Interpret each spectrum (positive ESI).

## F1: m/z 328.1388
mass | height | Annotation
110.0588 | 15 | 
120.0789 | 34 | 
127.0409 | 11 | C9H5N+•
131.0333 | 8 | C5H7O4+
152.0705 | 86 | C8H10NO2+
153.0716 | 10 | 
166.0886 | 9 | 
175.0496 | 9 | 
182.9107 | 10 | 
265.1255 | 11 | 
299.9762 | 13 | 
310.1269 | 100 | C15H20NO6+
311.1447 | 11 | 
328.1416 | 17 | C15H22NO7+ (precursor)
Assignment: The ion is C15H22NO7+. RT 53 s.

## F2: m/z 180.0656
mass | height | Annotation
105.0328 | 100 | C7H5O+
106.0363 | 14 | 
113.9603 | 4 | 
119.9884 | 6 | 
126.1375 | 6 | 
137.0903 | 5 | 
137.1075 | 8 | 
139.9646 | 4 | 
145.0587 | 6 | 
148.0390 | 8 | C8H6NO2+
155.9701 | 5 | 
157.9699 | 4 | 
159.9598 | 4 | 
180.0683 | 10 | 
Assignment: The ion is C9H10NO3+. Class: Benzene and substituted derivatives. RT 110 s.

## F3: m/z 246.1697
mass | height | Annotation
85.0283 | 41 | C4H5O2+
109.0641 | 4 | C7H9O+
129.0525 | 4 | 
144.1022 | 10 | C7H14NO2+
153.0456 | 3 | 
163.0284 | 3 | 
182.0708 | 4 | 
187.0981 | 14 | 
188.0692 | 3 | 
188.1004 | 5 | 
227.0754 | 3 | 
228.7989 | 3 | 
235.0311 | 4 | 
246.1702 | 100 | C12H24NO4+ (precursor)
Assignment: The ion is C12H24NO4+. RT 112 s.

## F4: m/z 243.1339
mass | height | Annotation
84.0443 | 18 | C4H6NO+
101.0682 | 11 | 
114.0909 | 20 | C6H12NO+
129.0665 | 25 | C5H9N2O2+
130.0496 | 100 | C5H8NO3+
136.0770 | 12 | 
141.9596 | 18 | 
147.0768 | 37 | C5H11N2O3+
163.0189 | 11 | 
171.1259 | 14 | 
180.1358 | 11 | 
193.1411 | 12 | 
226.1009 | 15 | 
243.1330 | 69 | C11H19N2O4+ (precursor)
Assignment: The ion is C11H19N2O4+. Class: Carboxylic acids and derivatives. RT 120 s.

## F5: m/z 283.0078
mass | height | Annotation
117.0572 | 12 | C8H7N+•
143.0730 | 6 | 
145.0465 | 5 | 
169.0512 | 5 | 
223.9684 | 25 | 
224.9688 | 7 | 
225.9694 | 23 | 
237.0029 | 5 | 
265.9816 | 100 | C11H9BrNO2+
266.9872 | 13 | 
267.9832 | 38 | C10H9BrN2O2+•
268.9836 | 7 | 
281.0922 | 8 | 
283.0110 | 20 | 
Assignment: C11H12BrN2O2+; most likely C11H11BrN2O2 as [M+H]+. No structure assigned. Class: Indoles and derivatives. RT 142 s.
Ranked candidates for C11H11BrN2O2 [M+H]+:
- 2-amino-3-(6-bromo-1H-indol-3-yl)propanoic acid, NC(Cc1c[nH]c2cc(Br)ccc12)C(=O)O, p=0.28
- 5-Bromo-tryptophan, NC(Cc1c[nH]c2ccc(Br)cc12)C(=O)O, p=0.23
- none of these, p=0.49

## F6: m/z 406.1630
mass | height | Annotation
136.0487 | 5 | 
154.0630 | 3 | C5H13ClNO2+
163.0707 | 2 | 
164.0457 | 14 | C7H6N3O2+
164.0818 | 4 | C8H10N3O+
182.0554 | 7 | C7H8N3O3+
182.0906 | 7 | 
192.0773 | 18 | 
210.0875 | 35 | C9H12N3O3+
211.0927 | 5 | 
237.1149 | 2 | C13H18ClN2+
308.2088 | 2 | 
379.1697 | 2 | 
406.1635 | 100 | C19H25ClN5O3+ (precursor)
Assignment: C19H25ClN5O3+; most likely C19H24ClN5O3 as [M+H]+. No structure assigned. Class: Diazinanes. RT 155 s.
Ranked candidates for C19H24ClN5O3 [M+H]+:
- O=c1n(CCCN2CCN(c3cccc(Cl)c3)CC2)nc2n1C=CC(O)C2O, p=0.12
- none of these, p=0.88

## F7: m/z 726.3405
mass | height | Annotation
129.1022 | 21 | C6H13N2O+
136.0765 | 15 | C5H11FNO2+
213.0879 | 36 | 
228.1322 | 18 | C8H16N6O2+•
258.1151 | 19 | 
263.1182 | 14 | 
344.1282 | 16 | 
354.8855 | 13 | 
377.0347 | 18 | 
544.1938 | 13 | C27H26N7O6+
678.1747 | 14 | 
714.5126 | 14 | 
721.5885 | 14 | 
726.3391 | 100 | C39H45FN7O6+ (precursor)
Assignment: Ion C39H45FN7O6+; neutral C39H44FN7O6, RDBE 21; structure open. RT 175 s.

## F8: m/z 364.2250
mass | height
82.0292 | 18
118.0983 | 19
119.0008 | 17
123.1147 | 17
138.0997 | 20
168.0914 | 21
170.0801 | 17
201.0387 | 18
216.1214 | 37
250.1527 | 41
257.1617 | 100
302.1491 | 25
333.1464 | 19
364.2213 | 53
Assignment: No annotation. RT 188 s.

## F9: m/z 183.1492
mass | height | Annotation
85.0646 | 3 | 
97.9672 | 1 | 
141.9581 | 3 | 
156.1385 | 100 | C9H18NO+
157.1425 | 12 | 
159.9667 | 2 | 
183.1491 | 75 | C10H19N2O+ (precursor)
Assignment: C10H19N2O+; most likely C10H18N2O as [M+H]+. No structure assigned. RT 190 s.

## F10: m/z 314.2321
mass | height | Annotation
85.0278 | 25 | C4H5O2+
94.0318 | 2 | 
123.1184 | 2 | 
144.1038 | 2 | 
207.0923 | 2 | 
213.0305 | 2 | 
214.0413 | 3 | 
241.0550 | 3 | 
251.0785 | 3 | 
255.1596 | 4 | C14H23O4+
270.0527 | 3 | 
302.0464 | 5 | 
312.2288 | 2 | 
314.2326 | 100 | C17H32NO4+ (precursor)
Assignment: The ion is C17H32NO4+. Class: Fatty Acyls. RT 267 s.

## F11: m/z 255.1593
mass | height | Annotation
109.0667 | 13 | 
109.1012 | 16 | C8H13+
121.1006 | 10 | C9H13+
137.0953 | 10 | C9H13O+
139.0734 | 11 | 
141.0375 | 9 | 
151.1521 | 13 | 
191.1421 | 8 | C13H19O+
193.1591 | 14 | C13H21O+
195.1372 | 85 | C12H19O2+
196.1208 | 10 | 
196.1419 | 12 | 
209.1518 | 11 | 
255.1591 | 100 | C14H23O4+ (precursor)
Assignment: The ion is C14H23O4+. RT 299 s.

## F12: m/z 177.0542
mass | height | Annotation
121.0274 | 5 | C7H5O2+
122.0315 | 1 | 
149.0228 | 100 | C8H5O3+
150.0251 | 12 | 
151.0304 | 2 | 
167.0338 | 1 | 
177.0536 | 12 | C10H9O3+ (precursor)
Assignment: [M+H-H2O]+ of C10H10O4: Monoethyl phthalate, CCOC(=O)c1ccccc1C(=O)O, or an isomer much like it. RT 315 s.
Ranked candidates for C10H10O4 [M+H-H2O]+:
- Monoethyl phthalate, CCOC(=O)c1ccccc1C(=O)O, p=0.45
- none of these, p=0.55

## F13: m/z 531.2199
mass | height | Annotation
184.0719 | 9 | C9H12O4+•
199.0204 | 4 | C6H8NaO6+
309.1841 | 9 | C21H25O2+
310.1809 | 4 | 
327.8359 | 2 | 
329.0353 | 2 | 
355.1885 | 41 | 
356.1946 | 3 | 
417.1946 | 5 | 
431.2057 | 2 | C24H31O7+
465.2450 | 3 | 
507.4918 | 2 | 
528.7137 | 2 | 
531.2189 | 100 | C26H36NaO10+ (precursor)
Assignment: The ion is C26H36NaO10+. RT 347 s.

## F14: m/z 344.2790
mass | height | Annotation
85.0286 | 20 | C4H5O2+
108.0539 | 1 | 
144.1028 | 2 | 
150.0599 | 1 | 
181.0288 | 1 | 
267.1191 | 1 | 
268.1238 | 3 | 
285.1718 | 1 | 
285.2104 | 5 | 
286.1333 | 2 | 
324.1901 | 2 | 
325.2038 | 1 | 
326.2697 | 1 | 
344.2800 | 100 | C19H38NO4+ (precursor)
Assignment: The ion is C19H38NO4+. Class: Fatty Acyls. RT 353 s.

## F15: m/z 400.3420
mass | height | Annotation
85.0279 | 23 | C4H5O2+
86.0303 | 2 | 
123.0798 | 1 | C8H11O+
155.0047 | 1 | 
223.1702 | 1 | 
283.2685 | 1 | 
284.0638 | 1 | 
298.1085 | 1 | 
341.2701 | 2 | 
342.2009 | 1 | 
342.2792 | 1 | 
357.2271 | 1 | 
398.2408 | 2 | 
400.3424 | 100 | C23H46NO4+ (precursor)
Assignment: The ion is C23H46NO4+. Class: Fatty Acyls. RT 459 s.

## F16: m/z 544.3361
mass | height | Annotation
86.0945 | 6 | 
104.1061 | 26 | C5H14NO+
124.9981 | 2 | 
146.9820 | 8 | C2H5NaO4P+
162.9498 | 2 | 
164.9927 | 3 | 
184.0730 | 100 | 
339.2888 | 6 | C21H39O3+
445.1978 | 2 | 
485.2641 | 32 | C23H43NaO7P+
486.2643 | 7 | 
541.3273 | 10 | 
541.8269 | 4 | 
544.3387 | 67 | C26H52NNaO7P+ (precursor)
Assignment: The ion is C26H52NNaO7P+. Class: Glycerophospholipids. RT 460 s.

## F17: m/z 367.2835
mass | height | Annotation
83.0852 | 12 | C6H11+
121.1007 | 17 | C9H13+
137.1326 | 13 | C10H17+
175.1462 | 17 | 
177.1247 | 18 | 
287.2384 | 13 | 
301.2549 | 13 | 
305.2420 | 20 | 
313.2531 | 24 | C22H33O+
319.2629 | 28 | C21H35O2+
331.2629 | 100 | C22H35O2+
332.2659 | 39 | 
349.2744 | 49 | C22H37O3+
350.2715 | 14 | 
Assignment: The ion is C22H39O4+. RT 506 s.

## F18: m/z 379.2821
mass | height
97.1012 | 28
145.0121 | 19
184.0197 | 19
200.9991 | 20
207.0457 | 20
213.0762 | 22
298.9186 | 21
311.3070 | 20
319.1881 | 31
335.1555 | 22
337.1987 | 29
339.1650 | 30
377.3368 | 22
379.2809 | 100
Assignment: Not annotated. RT 580 s.

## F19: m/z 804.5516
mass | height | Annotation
86.0961 | 9 | C5H12N+
124.9991 | 7 | 
146.9810 | 30 | C2H5NaO4P+
184.0731 | 100 | 
185.0769 | 5 | 
313.2733 | 6 | C19H37O3+
489.2392 | 3 | 
599.5014 | 6 | 
621.4853 | 32 | 
622.4894 | 12 | 
623.4943 | 3 | 
745.4791 | 10 | C41H71NaO8P+
746.4770 | 3 | 
804.5515 | 84 | C44H80NNaO8P+ (precursor)
Assignment: The ion is C44H80NNaO8P+. Class: Glycerophospholipids. RT 606 s.

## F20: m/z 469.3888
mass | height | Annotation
85.0281 | 16 | C4H5O2+
103.0387 | 9 | C4H7O3+
263.2364 | 11 | C18H31O+
291.2318 | 38 | 
309.2422 | 11 | C19H33O3+
349.3445 | 15 | C24H45O+
367.3572 | 23 | C24H47O2+
397.3455 | 9 | C28H45O+
415.3572 | 82 | C28H47O2+
416.3611 | 30 | 
433.3679 | 100 | C28H49O3+
434.3702 | 38 | 
451.3764 | 14 | C28H51O4+
469.3897 | 21 | C28H53O5+ (precursor)
Assignment: Tentative composition C28H53O5+. RT 612 s.

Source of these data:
Organism or sample type: Homo sapiens
Instrument: maXis 4G
Preparation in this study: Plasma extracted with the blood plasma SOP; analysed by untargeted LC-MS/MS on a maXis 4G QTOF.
Clinical group: liver cirrhosis
Material: blood plasma
Study: Nobel twin study blood plasma
